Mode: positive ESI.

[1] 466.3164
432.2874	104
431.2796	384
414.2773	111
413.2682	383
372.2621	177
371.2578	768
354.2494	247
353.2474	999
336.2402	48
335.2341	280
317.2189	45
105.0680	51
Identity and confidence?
C26H44NO6+; most likely C26H40O6 as [M+NH4]+. No structure assigned. Class: Steroids and steroid derivatives. Retention time: 18.0 min.
Peaks: 432.2874: C26H40O5+•; 431.2796: C26H39O5+ loss of H2O + NH3; 414.2773: C26H38O4+•; 413.2682: C26H37O4+ loss of 2 H2O + NH3; 371.2578: C24H35O3+ loss of C2H9NO3; 353.2474: C24H33O2+ loss of C2H11NO4

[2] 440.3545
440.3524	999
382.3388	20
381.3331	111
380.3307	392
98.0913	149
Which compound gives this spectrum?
C29H46NO2+; most likely C29H45NO2 as [M+H]+. No structure assigned. Retention time: 16.8 min.
Structure candidates for C29H45NO2 [M+H]+, most likely first: CC(=O)OC1CCC2(C)C(=CCC3C2CCC2(C)C3CC3C2C(C)C2CCC(C)CN23)C1, p=10%; CC(=O)OC1CC2C3CC=C4CC=CCC4(C)C3CCC2(C)C1C(C)C1CCC(C)CN1 (in silico), p=3%; other, p=87%
Peaks: 440.3524: C29H46NO2+ (precursor); 380.3307: C27H42N+ loss of C2H4O2

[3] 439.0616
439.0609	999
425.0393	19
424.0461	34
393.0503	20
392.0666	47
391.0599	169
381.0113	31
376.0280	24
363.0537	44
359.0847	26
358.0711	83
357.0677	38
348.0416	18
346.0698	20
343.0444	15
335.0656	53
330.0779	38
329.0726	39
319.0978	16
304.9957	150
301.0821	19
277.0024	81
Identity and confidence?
Unassigned. Retention time: 15.9 min.

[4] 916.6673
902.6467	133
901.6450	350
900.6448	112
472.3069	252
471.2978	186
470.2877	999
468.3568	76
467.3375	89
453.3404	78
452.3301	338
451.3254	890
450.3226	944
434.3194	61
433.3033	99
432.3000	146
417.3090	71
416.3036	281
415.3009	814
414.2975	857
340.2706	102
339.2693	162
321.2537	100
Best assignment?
The ion is C52H90N3O10+. This ion alone may not settle the call. Retention time: 17.4 min.
Peaks: 901.6450: C51H87N3O10+•; 900.6448: C52H88N2O10+•; 472.3069: C28H42NO5+; 467.3375: C27H47O6+; 451.3254: C23H47O8+; 450.3226: C26H44NO5+; 434.3194: C28H40N3O+; 432.3000: C28H38N3O+; 415.3009: C30H39O+; 414.2975: C21H40N3O5+; 339.2693: C24H35O+; 321.2537: C19H33N2O2+

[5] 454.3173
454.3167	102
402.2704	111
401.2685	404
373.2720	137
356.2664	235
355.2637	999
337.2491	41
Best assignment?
C25H44NO6+; most likely C25H40O6 as [M+NH4]+. No structure assigned. Class: Steroids and steroid derivatives. Retention time: 19.4 min.
Structure candidates for C25H40O6 [M+NH4]+, most likely first: CC(CCC(=O)O)C1CCC2C3C(O)CC4CC(OC=O)CCC4(C)C3CC(O)C12C (in silico), p=8%; CC(CC(C(=O)O)C(=O)O)C1CCC2C3CCC4CC(O)CCC4(C)C3CC(O)C12C, p=6%; other, p=86%
Peaks: 454.3167: C25H44NO6+ (precursor); 401.2685: C25H37O4+ loss of 2 H2O + NH3; 373.2720: C24H37O3+ loss of CH7NO3; 355.2637: C24H35O2+ loss of CH9NO4

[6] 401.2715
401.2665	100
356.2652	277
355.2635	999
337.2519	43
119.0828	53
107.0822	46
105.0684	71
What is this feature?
The ion is C25H37O4+. Retention time: 19.5 min.
Structure candidates for C25H36O4 [M+H]+, most likely first: Asperterpenoid B, CC(C)C1CCC2(C)CCC3(C(=O)O)CC4=C(C(=O)O)CCC4C4(C)CC4C3C12, p=14%; other, p=86%
Peaks: 401.2665: C25H37O4+ (precursor); 355.2635: C24H35O2+ loss of CH2O2; 337.2519: C24H33O+ loss of CH2O2 + H2O

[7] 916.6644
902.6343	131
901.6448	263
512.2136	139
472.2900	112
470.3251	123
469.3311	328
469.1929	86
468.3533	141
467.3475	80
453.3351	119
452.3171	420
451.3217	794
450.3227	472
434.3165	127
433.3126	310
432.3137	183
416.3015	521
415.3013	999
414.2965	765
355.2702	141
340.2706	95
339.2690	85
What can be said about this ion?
The ion is C52H90N3O10+. This ion alone may not settle the call. Retention time: 16.9 min.
Peaks: 901.6448: C51H87N3O10+•; 468.3533: C23H50NO8+; 467.3475: C26H47N2O5+; 452.3171: C29H42NO3+; 451.3217: C30H43O3+; 450.3227: C26H44NO5+; 433.3126: C30H41O2+; 416.3015: C22H42NO6+; 415.3013: C30H39O+; 414.2965: C21H40N3O5+; 339.2690: C24H35O+

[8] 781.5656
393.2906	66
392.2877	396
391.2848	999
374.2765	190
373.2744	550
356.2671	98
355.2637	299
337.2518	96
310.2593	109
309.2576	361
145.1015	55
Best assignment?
The ion is C48H77O8+. Retention time: 18.7 min.
Peaks: 391.2848: C24H39O4+; 373.2744: C24H37O3+; 355.2637: C24H35O2+; 337.2518: C24H33O+; 309.2576: C23H33+; 145.1015: C11H13+

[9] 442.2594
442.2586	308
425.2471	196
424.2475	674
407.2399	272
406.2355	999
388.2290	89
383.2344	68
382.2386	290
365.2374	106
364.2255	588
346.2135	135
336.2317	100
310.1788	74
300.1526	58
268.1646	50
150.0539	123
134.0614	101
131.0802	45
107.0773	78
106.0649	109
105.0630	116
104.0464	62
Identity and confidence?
The ion is C26H36NO5+. Retention time: 18.9 min.
Peaks: 442.2586: C26H36NO5+ (precursor); 424.2475: C26H34NO4+ loss of H2O; 406.2355: C26H32NO3+ loss of 2 H2O; 388.2290: C26H30NO2+ loss of 3 H2O; 382.2386: C24H32NO3+ loss of C2H4O2; 365.2374: C24H31NO2+•; 346.2135: C21H30O4+•; 336.2317: C23H30NO+ loss of C3H6O4; 310.1788: C20H24NO2+ loss of C6H12O3; 134.0614: C8H8NO+; 106.0649: C7H8N+

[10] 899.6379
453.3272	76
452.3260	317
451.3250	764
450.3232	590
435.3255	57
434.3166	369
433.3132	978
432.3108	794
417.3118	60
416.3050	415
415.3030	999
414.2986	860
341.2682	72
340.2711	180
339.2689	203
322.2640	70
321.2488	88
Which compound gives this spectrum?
The ion is C52H87N2O10+. Retention time: 16.8 min.
Peaks: 451.3250: C23H47O8+; 450.3232: C26H44NO5+; 432.3108: C26H42NO4+; 417.3118: C25H41N2O3+; 341.2682: C20H37O4+; 339.2689: C24H35O+

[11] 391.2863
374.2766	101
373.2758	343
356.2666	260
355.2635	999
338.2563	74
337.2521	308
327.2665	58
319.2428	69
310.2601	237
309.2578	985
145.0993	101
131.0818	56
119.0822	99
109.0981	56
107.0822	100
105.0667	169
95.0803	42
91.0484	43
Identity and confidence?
The ion is C24H39O4+. This ion alone may not settle the call. Retention time: 18.6 min.
Peaks: 373.2758: C24H37O3+ loss of H2O; 355.2635: C24H35O2+ loss of 2 H2O; 337.2521: C24H33O+ loss of 3 H2O; 327.2665: C23H35O+ loss of CH2O2 + H2O; 319.2428: C24H31+ loss of H8O4; 309.2578: C23H33+ loss of CH6O4

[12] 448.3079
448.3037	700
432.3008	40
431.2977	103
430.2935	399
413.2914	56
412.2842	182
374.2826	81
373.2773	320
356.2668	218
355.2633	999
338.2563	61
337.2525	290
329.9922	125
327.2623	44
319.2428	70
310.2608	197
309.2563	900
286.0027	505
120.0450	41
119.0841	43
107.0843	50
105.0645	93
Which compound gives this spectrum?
C26H42NO5+; most likely C26H41NO5 as [M+H]+. No structure assigned. Class: Steroids and steroid derivatives. Retention time: 15.8 min.
Structure candidates for C26H41NO5 [M+H]+, most likely first: CC(CCC(=O)NCC(=O)O)C1CCC2C3CCC4CC(O)CCC4(C)C3CC(=O)C12C (in silico), p=15%; 7-oxo-glycolithocholate, CC(CCC(=O)NCC(=O)O)C1CCC2C3C(=O)CC4CC(O)CCC4(C)C3CCC12C, p=3%; other, p=82%
Peaks: 448.3037: C26H42NO5+ (precursor); 430.2935: C26H40NO4+ loss of H2O; 412.2842: C26H38NO3+ loss of 2 H2O; 355.2633: C24H35O2+ loss of C2H7NO3; 337.2525: C24H33O+ loss of C2H9NO4; 319.2428: C24H31+ loss of C2H11NO5; 309.2563: C23H33+ loss of C3H9NO5; 120.0450: C7H6NO+

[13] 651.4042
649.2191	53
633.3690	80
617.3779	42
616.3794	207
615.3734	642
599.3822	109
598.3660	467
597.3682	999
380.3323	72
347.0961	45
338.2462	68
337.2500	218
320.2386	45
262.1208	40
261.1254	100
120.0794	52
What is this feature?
No confident match or formula. Retention time: 18.0 min.

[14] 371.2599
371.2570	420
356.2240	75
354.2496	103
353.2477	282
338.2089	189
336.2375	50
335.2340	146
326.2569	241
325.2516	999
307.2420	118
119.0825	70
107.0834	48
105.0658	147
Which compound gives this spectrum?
The ion is C24H35O3+. Retention time: 19.1 min.
Peaks: 371.2570: C24H35O3+ (precursor); 353.2477: C24H33O2+ loss of H2O; 325.2516: C23H33O+ loss of CH2O2; 307.2420: C23H31+ loss of CH2O2 + H2O

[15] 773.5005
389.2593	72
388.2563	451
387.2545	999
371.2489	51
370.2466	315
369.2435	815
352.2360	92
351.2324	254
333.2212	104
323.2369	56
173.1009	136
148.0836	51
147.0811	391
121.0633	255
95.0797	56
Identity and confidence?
The ion is C48H69O8+. Retention time: 16.9 min.
Peaks: 387.2545: C24H35O4+; 369.2435: C24H33O3+; 351.2324: C24H31O2+; 333.2212: C24H29O+; 323.2369: C23H31O+; 147.0811: C10H11O+

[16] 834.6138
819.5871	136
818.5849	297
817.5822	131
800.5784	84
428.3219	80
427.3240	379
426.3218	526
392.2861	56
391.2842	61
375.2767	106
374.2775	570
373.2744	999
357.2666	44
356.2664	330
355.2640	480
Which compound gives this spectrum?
The ion is C48H84NO10+. Class: Steroids and steroid derivatives. Retention time: 16.4 min.
Peaks: 818.5849: C47H80NO10+ loss of CH4; 817.5822: C48H81O10+ loss of NH3; 426.3218: C24H44NO5+; 391.2842: C24H39O4+; 375.2767: C20H39O6+; 373.2744: C24H37O3+; 355.2640: C24H35O2+

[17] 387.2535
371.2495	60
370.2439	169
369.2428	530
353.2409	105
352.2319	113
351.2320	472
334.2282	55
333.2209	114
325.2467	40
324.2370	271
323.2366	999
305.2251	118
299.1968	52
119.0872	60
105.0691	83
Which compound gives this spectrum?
C24H35O4+; most likely C24H34O4 as [M+H]+. No structure assigned. Retention time: 18.3 min.
Structure candidates for C24H34O4 [M+H]+, most likely first: 3,12-Dioxochol-4-en-24-oic Acid, CC(CCC(=O)O)C1CCC2C3CCC4=CC(=O)CCC4(C)C3CC(=O)C12C, p=40%; CC12CCC(=O)C=C1CCC1C2CCC2(C)C1C1CCC1C2(O)CCC(=O)O, p=3%; other, p=57%
Peaks: 369.2428: C24H33O3+ loss of H2O; 351.2320: C24H31O2+ loss of 2 H2O; 333.2209: C24H29O+ loss of 3 H2O; 323.2366: C23H31O+ loss of CH2O2 + H2O; 305.2251: C23H29+ loss of CH6O4; 105.0691: C8H9+

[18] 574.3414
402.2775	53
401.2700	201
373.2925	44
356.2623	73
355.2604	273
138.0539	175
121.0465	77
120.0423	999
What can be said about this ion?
Not annotated. Retention time: 19.5 min.

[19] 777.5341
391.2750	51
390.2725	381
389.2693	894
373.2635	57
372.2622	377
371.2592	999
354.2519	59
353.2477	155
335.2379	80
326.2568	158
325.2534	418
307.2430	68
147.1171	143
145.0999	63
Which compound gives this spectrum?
The ion is C48H73O8+. Retention time: 19.1 min.
Peaks: 389.2693: C24H37O4+; 371.2592: C24H35O3+; 353.2477: C24H33O2+; 335.2379: C24H31O+; 325.2534: C23H33O+; 307.2430: C23H31+; 147.1171: C11H15+

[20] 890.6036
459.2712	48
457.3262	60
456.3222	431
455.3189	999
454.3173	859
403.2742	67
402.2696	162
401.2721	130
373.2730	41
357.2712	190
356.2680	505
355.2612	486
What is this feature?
C50H84NO12+; most likely C25H40O6 as [2M+NH4]+. No structure assigned. This ion alone may not settle the call. Retention time: 19.5 min.
Peaks: 454.3173: C25H44NO6+; 373.2730: C24H37O3+; 355.2612: C24H35O2+

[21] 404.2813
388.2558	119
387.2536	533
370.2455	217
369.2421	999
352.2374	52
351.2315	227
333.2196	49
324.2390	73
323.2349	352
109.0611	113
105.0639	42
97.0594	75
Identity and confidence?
C24H38NO4+; most likely C24H34O4 as [M+NH4]+. No structure assigned. Retention time: 17.0 min.
Structure candidates for C24H34O4 [M+NH4]+, most likely first: 3,12-Dioxo-5beta-chol-14-en-24-oic Acid, CC(CCC(=O)O)C1CC=C2C3CCC4CC(=O)CCC4(C)C3CC(=O)C21C, p=18%; other, p=82%
Peaks: 387.2536: C24H35O4+ loss of NH3; 369.2421: C24H33O3+ loss of H2O + NH3; 351.2315: C24H31O2+ loss of 2 H2O + NH3; 333.2196: C24H29O+ loss of H9NO3; 323.2349: C23H31O+ loss of CH7NO3

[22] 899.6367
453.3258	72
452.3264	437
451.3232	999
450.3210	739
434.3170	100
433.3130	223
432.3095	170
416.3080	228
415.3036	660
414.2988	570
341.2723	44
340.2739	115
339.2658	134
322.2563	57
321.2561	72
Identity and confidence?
The ion is C52H87N2O10+. Class: Steroids and steroid derivatives. Retention time: 17.4 min.
Peaks: 453.3258: C32H41N2+; 451.3232: C30H43O3+; 450.3210: C26H44NO5+; 433.3130: C30H41O2+; 432.3095: C26H42NO4+; 415.3036: C23H43O6+; 414.2988: C26H40NO3+; 339.2658: C19H35N2O3+

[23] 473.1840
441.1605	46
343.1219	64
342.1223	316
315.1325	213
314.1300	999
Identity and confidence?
C26H25N4O5+; most likely C26H24N4O5 as [M+H]+. No structure assigned. Class: Carboxylic acids and derivatives. Retention time: 16.4 min.
Peaks: 342.1223: C21H16N3O2+ loss of C5H9NO3; 314.1300: C20H16N3O+ loss of C6H9NO4

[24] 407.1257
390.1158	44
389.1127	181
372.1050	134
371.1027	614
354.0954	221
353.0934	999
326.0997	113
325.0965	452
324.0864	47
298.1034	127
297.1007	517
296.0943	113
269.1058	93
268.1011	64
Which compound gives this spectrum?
C22H19N2O6+; most likely C22H18N2O6 as [M+H]+. No structure assigned. Retention time: 17.2 min.
Peaks: 389.1127: C22H17N2O5+ loss of H2O; 371.1027: C22H15N2O4+ loss of 2 H2O; 353.0934: C22H13N2O3+ loss of 3 H2O; 325.0965: C21H13N2O2+ loss of CH6O4; 324.0864: C18H14NO5+ loss of C4H5NO; 269.1058: C19H13N2+ loss of C3H6O6

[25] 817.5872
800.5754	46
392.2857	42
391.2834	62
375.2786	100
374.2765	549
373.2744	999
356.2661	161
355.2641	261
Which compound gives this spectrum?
The ion is C48H81O10+. Retention time: 16.4 min.
Peaks: 391.2834: C24H39O4+; 373.2744: C24H37O3+; 355.2641: C24H35O2+

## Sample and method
Source: Bacillus velezensis
Acquired on: micrOTOF-Q II
Preparation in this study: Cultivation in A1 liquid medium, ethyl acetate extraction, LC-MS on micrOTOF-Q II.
Sample: material: culture extract; extract: ethyl acetate; medium: A1 liquid medium
Title: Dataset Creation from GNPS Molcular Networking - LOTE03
Keywords: Marine, Bacteria
Repository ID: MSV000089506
